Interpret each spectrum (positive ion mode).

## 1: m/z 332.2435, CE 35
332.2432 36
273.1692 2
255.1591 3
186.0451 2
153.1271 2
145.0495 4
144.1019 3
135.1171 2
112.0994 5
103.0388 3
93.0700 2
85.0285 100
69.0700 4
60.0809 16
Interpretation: Lipid: CAR 10:0;O (C17H33NO5, [M+H]+). It comes off at 579 s.
Peak assignments: 332.2432 C17H34NO5+ precursor | 85.0285 C4H5O2+ | 69.0700 C5H9+ | 60.0809 C3H10N+

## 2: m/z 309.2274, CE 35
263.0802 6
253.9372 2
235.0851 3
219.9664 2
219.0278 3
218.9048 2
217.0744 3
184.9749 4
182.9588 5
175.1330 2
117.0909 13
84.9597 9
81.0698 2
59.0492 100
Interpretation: Likely formula C15H32O6 ([M+H]+, ion C15H33O6+). Class: Organooxygen compounds. It comes off at 577 s.
Possible structures for C15H32O6 [M+H]+ (probability): PPG (5), CC(O)COC(C)COC(C)COC(C)COC(C)CO: 11% | OCCCOCCCOCCCOCCCOCCCO: 5% | none of these: 84%
Peak assignments: 117.0909 C6H13O2+ | 59.0492 C3H7O+

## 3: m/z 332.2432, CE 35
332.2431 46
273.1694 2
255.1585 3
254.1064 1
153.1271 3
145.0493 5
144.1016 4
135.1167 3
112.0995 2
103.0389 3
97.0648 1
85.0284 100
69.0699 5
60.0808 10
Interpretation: CAR 10:0;O, C17H33NO5, [M+H]+; acylcarnitine by its class-specific fragments. It comes off at 588 s.
Peak assignments: 332.2431 C17H34NO5+ precursor | 145.0493 C6H9O4+ | 144.1016 C7H14NO2+ | 85.0284 C4H5O2+ | 69.0699 C5H9+ | 60.0808 C3H10N+

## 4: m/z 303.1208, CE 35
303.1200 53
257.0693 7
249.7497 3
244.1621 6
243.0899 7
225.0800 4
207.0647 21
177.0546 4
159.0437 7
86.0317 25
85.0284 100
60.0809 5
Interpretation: No annotation. It comes off at 584 s.

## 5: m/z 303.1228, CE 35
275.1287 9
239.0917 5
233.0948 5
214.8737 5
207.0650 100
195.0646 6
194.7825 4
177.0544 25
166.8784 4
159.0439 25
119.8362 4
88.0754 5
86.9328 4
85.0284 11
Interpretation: Composition C17H19O5+; not identified further. Class: Isocoumarans. It comes off at 593 s.
Peak assignments: 275.1287 C16H19O4+ | 239.0917 C12H15O5+ | 207.0650 C11H11O4+ | 195.0646 C10H11O4+ | 177.0544 C10H9O3+ | 159.0439 C10H7O2+ | 85.0284 C4H5O2+

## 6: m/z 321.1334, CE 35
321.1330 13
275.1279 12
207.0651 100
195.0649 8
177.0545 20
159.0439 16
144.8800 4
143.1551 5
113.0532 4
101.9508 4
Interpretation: Composition C17H21O6+; not identified further. Class: Isocoumarans. It comes off at 594 s.
Peak assignments: 321.1330 C17H21O6+ precursor | 275.1279 C16H19O4+ | 207.0651 C11H11O4+ | 195.0649 C10H11O4+ | 177.0545 C10H9O3+ | 159.0439 C10H7O2+

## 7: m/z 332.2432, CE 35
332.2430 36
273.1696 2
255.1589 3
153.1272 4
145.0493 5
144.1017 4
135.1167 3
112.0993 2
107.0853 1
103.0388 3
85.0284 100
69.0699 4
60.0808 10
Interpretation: acylcarnitine; CAR 10:0;O; C17H33NO5; [M+H]+. It comes off at 585 s.
Peak assignments: 332.2430 C17H34NO5+ precursor | 145.0493 C6H9O4+ | 144.1017 C7H14NO2+ | 85.0284 C4H5O2+ | 69.0699 C5H9+ | 60.0808 C3H10N+

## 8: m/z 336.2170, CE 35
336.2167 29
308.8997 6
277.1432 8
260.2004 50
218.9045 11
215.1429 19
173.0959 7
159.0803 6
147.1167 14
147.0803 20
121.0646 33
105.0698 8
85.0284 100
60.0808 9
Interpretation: Tentative composition C19H30NO4+. It comes off at 584 s.
Peak assignments: 336.2167 C19H30NO4+ precursor | 277.1432 C16H21O4+ | 260.2004 C17H26NO+ | 215.1429 C15H19O+ | 173.0959 C12H13O+ | 159.0803 C11H11O+ | 147.1167 C11H15+ | 147.0803 C10H11O+ | 121.0646 C8H9O+ | 105.0698 C8H9+ | 85.0284 C4H5O2+ | 60.0808 C3H10N+

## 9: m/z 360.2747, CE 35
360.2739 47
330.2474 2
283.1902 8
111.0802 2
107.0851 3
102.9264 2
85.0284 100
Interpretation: Composition C19H38NO5+; not identified further. It comes off at 584 s.
Peak assignments: 360.2739 C19H38NO5+ precursor | 283.1902 C16H27O4+ | 85.0284 C4H5O2+

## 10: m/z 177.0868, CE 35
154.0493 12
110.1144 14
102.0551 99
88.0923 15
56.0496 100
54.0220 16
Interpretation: Likely formula C6H12N2O4 ([M+H]+, ion C6H13N2O4+). Class: Carboxylic acids and derivatives. It comes off at 597 s.
Possible structures for C6H12N2O4 [M+H]+ (probability): Ethylenediaminediacetic acid, O=C(O)CNCCNCC(=O)O: 46% | Glycyl-dl-threonine, CC(O)C(NC(=O)CN)C(=O)O: 4% | none of these: 50%
Peak assignments: 102.0551 C4H8NO2+ | 56.0496 C3H6N+

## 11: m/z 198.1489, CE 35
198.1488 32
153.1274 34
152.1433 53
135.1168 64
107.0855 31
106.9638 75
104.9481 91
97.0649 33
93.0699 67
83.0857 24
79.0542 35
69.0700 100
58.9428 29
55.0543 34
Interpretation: Composition C11H20NO2+; not identified further. It comes off at 590 s.
Possible structures (probability): azacyclododecane-2,12-dione, O=C1CCCCCCCCCC(=O)N1 as [M+H]+: 9% | 11-amino-11-oxoundecanoic acid, NC(=O)CCCCCCCCCC(=O)O as [M+H-H2O]+ (in silico): 3% | none of these: 88%
Peak assignments: 198.1488 C11H20NO2+ precursor | 153.1274 C10H17O+ | 152.1433 C10H18N+ | 135.1168 C10H15+ | 107.0855 C8H11+ | 97.0649 C6H9O+ | 93.0699 C7H9+ | 83.0857 C6H11+ | 79.0542 C6H7+ | 69.0700 C5H9+ | 55.0543 C4H7+

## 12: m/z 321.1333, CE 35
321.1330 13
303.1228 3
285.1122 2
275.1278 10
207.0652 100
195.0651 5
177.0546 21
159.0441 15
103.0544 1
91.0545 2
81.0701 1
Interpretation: [M+H]+ of mycophenolic acid (C17H20O6); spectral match. COc1c(C)c2c(c(O)c1CC=C(C)CCC(=O)O)C(=O)OC2. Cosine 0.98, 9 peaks. It comes off at 591 s.
Peak assignments: 321.1330 C17H21O6+ precursor | 303.1228 C17H19O5+ | 285.1122 C17H17O4+ | 275.1278 C16H19O4+ | 207.0652 C11H11O4+ | 195.0651 C10H11O4+ | 177.0546 C10H9O3+ | 159.0441 C10H7O2+ | 103.0544 C8H7+ | 91.0545 C7H7+ benzyl/tropylium | 81.0701 C6H9+

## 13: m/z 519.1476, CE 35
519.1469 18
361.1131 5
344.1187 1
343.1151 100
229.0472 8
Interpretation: Likely formula C23H28O12 ([M+Na]+, ion C23H28NaO12+). Class: Organooxygen compounds. It comes off at 585 s.
Possible structures for C23H28O12 [M+Na]+ (probability): mycophenolic acid acyl glucuronide, COc1c(C)c2c(c(O)c1CC=C(C)CCC(=O)OC1OC(C(=O)O)C(O)C(O)C1O)C(=O)OC2: 43% | mycophenolic acid glucuronide, COc1c(C)c2c(c(OC3OC(C(=O)O)C(O)C(O)C3O)c1CC=C(C)CCC(=O)O)C(=O)OC2: 37% | none of these: 20%
Peak assignments: 519.1469 C23H28NaO12+ precursor | 361.1131 C15H21O10+ | 343.1151 C17H20NaO6+ | 229.0472 C11H10NaO4+

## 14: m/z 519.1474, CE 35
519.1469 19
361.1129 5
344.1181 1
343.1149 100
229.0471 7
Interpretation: Likely formula C23H28O12 ([M+Na]+, ion C23H28NaO12+). Class: Organooxygen compounds. It comes off at 592 s.
Possible structures for C23H28O12 [M+Na]+ (probability): mycophenolic acid acyl glucuronide, COc1c(C)c2c(c(O)c1CC=C(C)CCC(=O)OC1OC(C(=O)O)C(O)C(O)C1O)C(=O)OC2: 43% | mycophenolic acid glucuronide, COc1c(C)c2c(c(OC3OC(C(=O)O)C(O)C(O)C3O)c1CC=C(C)CCC(=O)O)C(=O)OC2: 37% | none of these: 20%
Peak assignments: 519.1469 C23H28NaO12+ precursor | 361.1129 C15H21O10+ | 343.1149 C17H20NaO6+ | 229.0471 C11H10NaO4+

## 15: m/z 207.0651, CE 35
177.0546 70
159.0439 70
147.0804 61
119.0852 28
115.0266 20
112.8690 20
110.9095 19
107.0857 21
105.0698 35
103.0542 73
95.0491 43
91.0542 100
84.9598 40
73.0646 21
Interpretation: Composition C11H11O4+; not identified further. It comes off at 592 s.
Peak assignments: 177.0546 C10H9O3+ | 159.0439 C10H7O2+ | 119.0852 C9H11+ | 107.0857 C8H11+ | 105.0698 C8H9+ | 103.0542 C8H7+ | 95.0491 C6H7O+ | 91.0542 C7H7+

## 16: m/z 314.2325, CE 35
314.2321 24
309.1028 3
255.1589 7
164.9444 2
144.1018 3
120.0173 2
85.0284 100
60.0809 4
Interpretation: Fragments are those of a acylcarnitine. Mass fits CAR 10:1, C17H31NO4, as [M+H]+. It comes off at 601 s.
Peak assignments: 314.2321 C17H32NO4+ precursor | 255.1589 C14H23O4+ | 85.0284 C4H5O2+ | 60.0809 C3H10N+

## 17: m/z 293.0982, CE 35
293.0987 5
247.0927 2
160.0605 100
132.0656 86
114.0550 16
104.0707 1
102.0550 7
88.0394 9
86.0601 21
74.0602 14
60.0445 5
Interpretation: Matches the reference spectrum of EDTA. Formula C10H16N2O8, ion [M+H]+, structure O=C(O)CN(CCN(CC(=O)O)CC(=O)O)CC(=O)O. Class: Organic acids and derivatives > Carboxylic acids and derivatives. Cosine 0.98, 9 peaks. It comes off at 574 s.
Peak assignments: 293.0987 C10H17N2O8+ precursor | 247.0927 C9H15N2O6+ | 160.0605 C6H10NO4+ | 132.0656 C5H10NO3+ | 114.0550 C5H8NO2+ | 104.0707 C4H10NO2+ | 102.0550 C4H8NO2+ | 88.0394 C3H6NO2+ | 86.0601 C4H8NO+ | 74.0602 C3H8NO+ | 60.0445 C2H6NO+

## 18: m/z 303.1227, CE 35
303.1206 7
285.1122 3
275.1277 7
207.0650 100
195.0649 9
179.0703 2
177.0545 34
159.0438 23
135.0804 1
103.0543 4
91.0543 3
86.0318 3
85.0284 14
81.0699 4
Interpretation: Composition C17H19O5+; not identified further. It comes off at 586 s.
Peak assignments: 303.1206 C17H19O5+ precursor | 275.1277 C16H19O4+ | 207.0650 C11H11O4+ | 195.0649 C10H11O4+ | 177.0545 C10H9O3+ | 159.0438 C10H7O2+ | 85.0284 C4H5O2+ | 81.0699 C6H9+

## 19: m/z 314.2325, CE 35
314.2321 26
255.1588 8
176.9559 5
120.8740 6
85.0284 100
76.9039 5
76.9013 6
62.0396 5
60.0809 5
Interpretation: Fragments are those of a acylcarnitine. Mass fits CAR 10:1, C17H31NO4, as [M+H]+. The chain is known only by its carbons and double bonds. It comes off at 595 s.
Peak assignments: 314.2321 C17H32NO4+ precursor | 255.1588 C14H23O4+ | 85.0284 C4H5O2+ | 60.0809 C3H10N+

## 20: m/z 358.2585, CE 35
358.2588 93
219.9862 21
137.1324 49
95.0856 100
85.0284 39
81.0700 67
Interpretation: Composition C19H36NO5+; not identified further. It comes off at 602 s.
Peak assignments: 358.2588 C19H36NO5+ precursor | 137.1324 C10H17+ | 95.0856 C7H11+ | 85.0284 C4H5O2+ | 81.0700 C6H9+

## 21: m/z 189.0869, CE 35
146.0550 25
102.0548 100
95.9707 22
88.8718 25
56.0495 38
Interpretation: Composition C7H13N2O4+; not identified further. Class: Carboxylic acids and derivatives. May be an in-source fragment. It comes off at 602 s.
Peak assignments: 102.0548 C4H8NO2+ | 56.0495 C3H6N+

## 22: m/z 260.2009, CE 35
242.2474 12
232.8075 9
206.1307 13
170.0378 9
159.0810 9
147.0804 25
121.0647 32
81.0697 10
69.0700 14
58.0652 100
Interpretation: Composition C17H26NO+; not identified further. It comes off at 585 s.
Peak assignments: 159.0810 C11H11O+ | 147.0804 C10H11O+ | 121.0647 C8H9O+ | 81.0697 C6H9+ | 69.0700 C5H9+ | 58.0652 C3H8N+

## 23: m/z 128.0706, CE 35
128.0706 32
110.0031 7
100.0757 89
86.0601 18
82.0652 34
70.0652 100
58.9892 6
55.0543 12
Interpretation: Composition C6H10NO2+; not identified further. It comes off at 596 s.
Possible structures for C6H9NO2 [M+H]+ (probability): 5,6,7,7a-tetrahydro-3H-pyrrolo[1,2-c][1,3]oxazol-1-one, O=C1OCN2CCCC12: 21% | none of these: 79%
Peak assignments: 128.0706 C6H10NO2+ precursor | 100.0757 C5H10NO+ | 86.0601 C4H8NO+ | 82.0652 C5H8N+ | 70.0652 C4H8N+ | 55.0543 C4H7+

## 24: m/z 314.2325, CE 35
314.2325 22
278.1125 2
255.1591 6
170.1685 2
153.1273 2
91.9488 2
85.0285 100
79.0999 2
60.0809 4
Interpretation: Fragments are those of a acylcarnitine. Mass fits CAR 10:1, C17H31NO4, as [M+H]+. It comes off at 604 s.
Peak assignments: 314.2325 C17H32NO4+ precursor | 255.1591 C14H23O4+ | 85.0285 C4H5O2+ | 60.0809 C3H10N+

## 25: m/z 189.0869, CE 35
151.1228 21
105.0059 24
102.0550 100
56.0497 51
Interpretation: Composition C7H13N2O4+; not identified further. Class: Carboxylic acids and derivatives. May be an in-source fragment. It comes off at 595 s.
Peak assignments: 102.0550 C4H8NO2+ | 56.0497 C3H6N+

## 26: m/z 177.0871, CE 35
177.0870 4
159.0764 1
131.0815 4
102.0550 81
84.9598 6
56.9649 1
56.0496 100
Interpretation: Likely formula C6H12N2O4 ([M+H]+, ion C6H13N2O4+). Class: Carboxylic acids and derivatives. It comes off at 574 s.
Possible structures for C6H12N2O4 [M+H]+ (probability): Ethylenediaminediacetic acid, O=C(O)CNCCNCC(=O)O: 41% | 2-amino-3-(carboxymethylamino)butanoic acid, CC(NCC(=O)O)C(N)C(=O)O: 5% | 2-amino-4-(carboxymethylamino)butanoic acid, NC(CCNCC(=O)O)C(=O)O (in silico): 3% | none of these: 51%
Peak assignments: 177.0870 C6H13N2O4+ precursor | 102.0550 C4H8NO2+ | 56.0496 C3H6N+

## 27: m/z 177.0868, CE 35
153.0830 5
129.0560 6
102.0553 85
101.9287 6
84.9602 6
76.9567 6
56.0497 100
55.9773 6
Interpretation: Likely formula C6H12N2O4 ([M+H]+, ion C6H13N2O4+). Class: Carboxylic acids and derivatives. It comes off at 600 s.
Possible structures for C6H12N2O4 [M+H]+ (probability): Ethylenediaminediacetic acid, O=C(O)CNCCNCC(=O)O: 40% | 2-amino-3-(carboxymethylamino)butanoic acid, CC(NCC(=O)O)C(N)C(=O)O: 5% | 2-amino-4-(carboxymethylamino)butanoic acid, NC(CCNCC(=O)O)C(=O)O (in silico): 3% | none of these: 52%
Peak assignments: 102.0553 C4H8NO2+ | 56.0497 C3H6N+

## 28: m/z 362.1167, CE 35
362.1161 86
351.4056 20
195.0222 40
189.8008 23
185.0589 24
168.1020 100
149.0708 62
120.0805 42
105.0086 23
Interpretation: C17H19N3O4S, seen as [M+H]+; assigned to Omeprazole sulfone, COc1ccc2nc(S(=O)(=O)Cc3ncc(C)c(OC)c3C)[nH]c2c1. Class: Benzimidazoles. It comes off at 575 s.
Possible structures for C17H19N3O4S [M+H]+ (probability): Omeprazole sulfone, COc1ccc2nc(S(=O)(=O)Cc3ncc(C)c(OC)c3C)[nH]c2c1: 96% | none of these: 4%
Peak assignments: 362.1161 C17H20N3O4S+ precursor | 168.1020 C9H14NO2+ | 149.0708 C8H9N2O+ | 120.0805 C8H10N+

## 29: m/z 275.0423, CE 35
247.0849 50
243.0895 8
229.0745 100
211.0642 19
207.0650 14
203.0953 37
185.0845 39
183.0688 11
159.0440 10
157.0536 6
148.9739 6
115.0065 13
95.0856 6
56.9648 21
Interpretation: Not annotated. It comes off at 585 s.

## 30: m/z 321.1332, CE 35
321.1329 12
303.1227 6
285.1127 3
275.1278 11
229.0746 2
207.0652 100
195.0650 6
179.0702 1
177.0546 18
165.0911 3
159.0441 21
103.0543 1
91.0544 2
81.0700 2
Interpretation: Level 2: mycophenolic acid | C17H20O6 | [M+H]+ | COc1c(C)c2c(c(O)c1CC=C(C)CCC(=O)O)C(=O)OC2. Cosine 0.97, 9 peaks. It comes off at 585 s.
Peak assignments: 321.1329 C17H21O6+ precursor | 303.1227 C17H19O5+ | 285.1127 C17H17O4+ | 275.1278 C16H19O4+ | 207.0652 C11H11O4+ | 195.0650 C10H11O4+ | 179.0702 C10H11O3+ | 177.0546 C10H9O3+ | 159.0441 C10H7O2+ | 103.0543 C8H7+ | 91.0544 C7H7+ benzyl/tropylium | 81.0700 C6H9+

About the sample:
Acquired on: Thermo Orbitrap ID-X tribrid
Sample: run type: pooled QC; chromatography: Reversed phase; Thermo Accucore C18 (100 2.1mm, 2.6um); material: Blood (plasma)
Dataset: Metabolomics of COVID patients
